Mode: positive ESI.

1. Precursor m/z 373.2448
strong (>30%): 86.096 [C5H12N+]
medium (5-30%): 148.060 [C5H10NO4+] 199.180 [C11H23N2O+] 234.955 242.815 261.142
Result: The ion is C17H33N4O5+. This ion alone may not settle the call. Retention time: 5.1 min.

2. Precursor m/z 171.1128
strong (>30%): 101.070 [C4H9N2O+ loss of C4H6O]
medium (5-30%): 84.081 [C5H10N+ loss of C3H5NO2] 117.872 153.102 [C8H13N2O+ loss of H2O] 171.112 [precursor]
weak (<5%): 113.071 [C5H9N2O+ loss of C3H6O]
Result: The ion is C8H15N2O2+. Retention time: 5.3 min.

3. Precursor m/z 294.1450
strong (>30%): 86.096 [C5H12N+]
medium (5-30%): 84.044 [C4H6NO+] 120.080 [C8H10N+] 121.084 136.075 [C8H10NO+] 165.054 [C9H9O3+]
weak (<5%): 83.060 [C4H7N2+]
Result: The ion is C14H20N3O4+. Likely class: Carboxylic acids and derivatives. Retention time: 5.4 min.

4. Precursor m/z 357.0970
strong (>30%): 283.096 [C17H15O4+ loss of C2H2O3] 311.091 [C18H15O5+ loss of CH2O2]
medium (5-30%): 162.067 177.054 [C10H9O3+] 240.077 251.070 [C16H11O3+] 268.073 [C16H12O4+•] 281.080 [C17H13O4+ loss of C2H4O3] 296.068
weak (<5%): 95.049 102.046 130.041 151.039 [C8H7O3+] 161.059 193.064 [C14H9O+] 236.047 253.086 315.086
Result: The ion is C19H17O7+. Retention time: 5.5 min.

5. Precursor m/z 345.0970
strong (>30%): 211.075 [C14H11O2+] 299.091 [C17H15O5+ loss of CH2O2]
medium (5-30%): 132.044 196.051 228.078 239.070 [C15H11O3+] 256.073 [C15H12O4+•] 259.119 271.096 [C16H15O4+ loss of C2H2O3] 302.124
weak (<5%): 137.059 [C8H9O2+] 207.044 211.054 213.054 241.051 242.094 284.114
Result: Likely formula C18H16O7 ([M+H]+, ion C18H17O7+). Retention time: 5.5 min.
Candidates for C18H16O7 [M+H]+, with the chance of each: 16% COc1cc(-c2oc3cc(OC)c(O)cc3c2CC(=O)O)ccc1O (in silico); 7% COc1cc(C=O)cc(-c2cc(C=CC(=O)O)cc(OC)c2O)c1O; 77% something else

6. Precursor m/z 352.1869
strong (>30%): 121.064 [C8H9O+] 206.118 [C12H16NO2+]
medium (5-30%): 86.060 [C4H8NO+] 124.075 [C7H10NO+] 152.070 [C8H10NO2+] 197.092 [C9H13N2O3+]
weak (<5%): 198.076
Result: Likely formula C17H25N3O5 ([M+H]+, ion C17H26N3O5+). Retention time: 5.5 min.
Candidates for C17H25N3O5 [M+H]+, with the chance of each: 22% NC(CCC(=O)NCCCC(=O)NCCc1ccc(O)cc1)C(=O)O (in silico); 78% something else

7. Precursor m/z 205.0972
strong (>30%): 118.065 [C8H8N+ (piece *c1c[nH]c2ccccc12)] 146.060 [C9H8NO+ loss of C2H5NO]
medium (5-30%): 132.081 [C9H10N+ (piece *Cc1c[nH]c2ccccc12)] 142.065 [C10H8N+ loss of CH5NO2] 143.073 144.081 [C10H10N+ loss of CH3NO2] 159.092 [C10H11N2+ tryptophan immonium] 170.060 [C11H8NO+ loss of H2O + NH3] 188.071 [C11H10NO2+ loss of NH3]
weak (<5%): 117.070 [C9H9+ loss of C2H4N2O2] 130.065 [C9H8N+ indolylmethyl (quinolinium)]
Result: Tryptophan, C11H12N2O2, [M+H]+, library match (level 2). SMILES NC(Cc1c[nH]c2ccccc12)C(=O)O. Retention time: 5.7 min.

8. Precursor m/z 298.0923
strong (>30%): 81.069 [C6H9+] 109.064 [C7H9O+] 119.049 [C8H7O+] 137.059 [C8H9O2+]
medium (5-30%): 91.054 [C7H7+] 93.069 [C7H9+] 95.049 [C6H7O+] 147.044 [C9H7O2+] 165.054 [C9H9O3+]
weak (<5%): 105.045 121.064 154.965
Result: The ion is C13H16NO7+. Likely class: Carboxylic acids and derivatives. Retention time: 5.8 min.

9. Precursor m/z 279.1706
strong (>30%): 105.033 [C7H5O+]
medium (5-30%): 84.080 [C5H10N+] 114.127 [C7H16N+] 130.122 [C7H16NO+] 132.044 [C8H6NO+] 188.107 [C12H14NO+ loss of C3H9NO2] 196.074 197.059 224.070 279.169 [precursor]
weak (<5%): 99.871 116.048 [C8H6N+]
Result: The ion is C15H23N2O3+. Retention time: 5.8 min.
Candidates for C15H22N2O3 [M+H]+, with the chance of each: 7% ethyl (2S)-6-amino-2-benzamidohexanoate, CCOC(=O)C(CCCCN)NC(=O)c1ccccc1; 6% CN(C)CCCCC(NC(=O)c1ccccc1)C(=O)O (in silico); 87% something else

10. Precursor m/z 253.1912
strong (>30%): 123.116 [C9H15+] 180.102 [C10H14NO2+ loss of C4H11N]
medium (5-30%): 81.069 [C6H9+] 253.191 [precursor]
weak (<5%): 114.054 [C5H8NO2+] 152.107
Result: Likely formula C14H24N2O2 ([M+H]+, ion C14H25N2O2+). Retention time: 5.9 min.
Candidates for C14H24N2O2 [M+H]+, with the chance of each: 34% CC1CC(=O)N(C2CC(C)(C)NC(C)(C)C2)C1=O; 15% 1-(2,2,6,6-tetramethylpiperidin-4-yl)piperidine-2,6-dione, CC1(C)CC(N2C(=O)CCCC2=O)CC(C)(C)N1; 51% something else

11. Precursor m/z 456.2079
strong (>30%): 145.085 [C7H13O3+]
medium (5-30%): 85.028 [C4H5O2+] 109.064 [C7H9O+] 127.075 [C7H11O2+]
weak (<5%): 89.889 97.027 [C5H5O2+] 107.069
Result: Likely formula C18H30O12 ([M+NH4]+, ion C18H34NO12+). Retention time: 5.9 min.

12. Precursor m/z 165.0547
strong (>30%): 105.033 [C7H5O+ loss of C2H4O2] 122.036 [C7H6O2+•] 133.028 [C8H5O2+ loss of CH4O] 137.059 [C8H9O2+ loss of CO]
medium (5-30%): 91.054 [C7H7+ loss of C2H2O3] 94.041 [C6H6O+•] 95.049 [C6H7O+ loss of C3H2O2] 118.963 119.049 [C8H7O+ loss of CH2O2] 147.044 [C9H7O2+ loss of H2O]
weak (<5%): 109.064 [C7H9O+ loss of C2O2] 165.054 [precursor]
Result: The ion is C9H9O3+. Retention time: 5.9 min.

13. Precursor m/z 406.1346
strong (>30%): 85.028 [C4H5O2+] 97.028 [C5H5O2+] 105.018 [C3H5O4+] 109.028 [C6H5O2+] 127.038 [C6H7O3+] 141.054 [C7H9O3+] 159.028 [C6H7O5+]
medium (5-30%): 81.033 [C5H5O+] 87.007 [C3H3O3+] 99.044 [C5H7O2+] 103.039 [C4H7O3+] 129.018 [C5H5O4+] 133.028 [C8H5O2+] 145.049 [C6H9O4+] 147.029 [C5H7O5+] 147.043 [C9H7O2+] 165.054 [C9H9O3+] 177.054 [C10H9O3+] 203.069 [C12H11O3+] 207.065 [C11H11O4+] 231.066 249.075 [C13H13O5+]
Result: Likely formula C16H20O11 ([M+NH4]+, ion C16H24NO11+). Likely class: Organooxygen compounds. Retention time: 5.9 min.
Candidates for C16H20O11 [M+NH4]+, with the chance of each: 13% COc1cc(OC2OC(COC(=O)CC(=O)O)C(O)C(O)C2O)ccc1O (in silico); 87% something else

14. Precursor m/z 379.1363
strong (>30%): 216.088 [C10H10N5O+] 286.093 [C13H12N5O3+ loss of C2H7NO3]
medium (5-30%): 204.087 [C9H10N5O+] 230.103 [C11H12N5O+] 240.088 [C12H10N5O+] 242.103 [C12H12N5O+] 246.098 [C11H12N5O2+] 258.098 [C12H12N5O2+]
weak (<5%): 102.878 218.103 [C10H12N5O+] 244.083 268.083 315.123
Result: Likely formula C15H18N6O6 ([M+H]+, ion C15H19N6O6+). Retention time: 5.9 min.
Candidates for C15H18N6O6 [M+H]+, with the chance of each: 22% COC(=O)NC(C(=O)O)C(O)Cc1c(C)nc2n(C)c3nc[nH]c3c(=O)n12 (in silico); 78% something else

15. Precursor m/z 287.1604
strong (>30%): 137.096 [C9H13O+] 178.122 [C11H16NO+] 180.138 [C11H18NO+] 206.117 [C12H16NO2+ loss of CH7NO3]
medium (5-30%): 87.055 [C3H7N2O+] 88.039 [C3H6NO2+] 93.069 [C7H9+] 95.085 [C7H11+] 96.044 [C5H6NO+] 108.044 [C6H6NO+] 109.101 [C8H13+] 135.080 [C9H11O+] 136.075 [C8H10NO+] 136.112 [C9H14N+] 154.049 [C7H8NO3+] 154.122 [C9H16NO+] 162.128 164.107 [C10H14NO+] 166.123 [C10H16NO+] 172.133 [C9H18NO2+] 182.117 [C10H16NO2+] 184.133 [C10H18NO2+] 188.106 [C12H14NO+ loss of CH9NO4] 196.132 [C11H18NO2+ loss of C2H5NO3] 198.148 [C11H20NO2+ loss of C2H3NO3] 210.112 [C11H16NO3+ loss of C2H7NO2] 224.128 [C12H18NO3+ loss of CH5NO2]
weak (<5%): 91.054 129.100 173.117 [C9H17O3+]
Result: Likely formula C13H22N2O5 ([M+H]+, ion C13H23N2O5+). Retention time: 5.9 min.

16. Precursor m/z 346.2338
strong (>30%): 86.096 [C5H12N+]
medium (5-30%): 199.180 [C11H23N2O+] 215.139 [C10H19N2O3+]
weak (<5%): 130.050 [C5H8NO3+] 233.148 [C10H21N2O4+] 322.162
Result: Likely formula C16H31N3O5 ([M+H]+, ion C16H32N3O5+). Retention time: 6.0 min.

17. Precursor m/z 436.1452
strong (>30%): 139.039 [C7H7O3+] 171.065 [C8H11O4+]
medium (5-30%): 101.130
weak (<5%): 103.870 163.039 [C9H7O3+] 198.074
Result: Likely formula C17H22O12 ([M+NH4]+, ion C17H26NO12+). Retention time: 6.1 min.
Candidates for C17H22O12 [M+NH4]+, with the chance of each: 15% COc1cc(OC2OC(COC(=O)CC(=O)O)C(O)C(O)C2O)cc(OC)c1O (in silico); 6% COc1cc(O)cc(OC)c1OC1OC(COC(=O)CC(=O)O)C(O)C(O)C1O (in silico); 79% something else

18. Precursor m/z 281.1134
strong (>30%): 120.080 [C8H10N+ phenylalanine immonium]
medium (5-30%): 88.039 [C3H6NO2+] 91.054 [C7H7+ benzyl/tropylium] 130.065 [C9H8N+] 166.087 172.075 [C11H10NO+] 175.086 [C10H11N2O+] 182.060 [C12H8NO+ loss of CH9NO4] 200.069 [C12H10NO2+ loss of CH7NO3]
weak (<5%): 82.014 113.107
Result: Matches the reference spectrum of Asp-Phe. Formula C13H16N2O5, ion [M+H]+, structure NC(CC(=O)O)C(=O)NC(Cc1ccccc1)C(=O)O. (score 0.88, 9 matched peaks). Retention time: 6.1 min.

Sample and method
MS platform: Orbitrap Fusion
This injection: method: HSS T3 reversed-phase LC, positive ESI, Orbitrap Fusion; run type: pooled QC
Project: Sorghum Root Metabolomics
Tags: Sorghum, root, plant
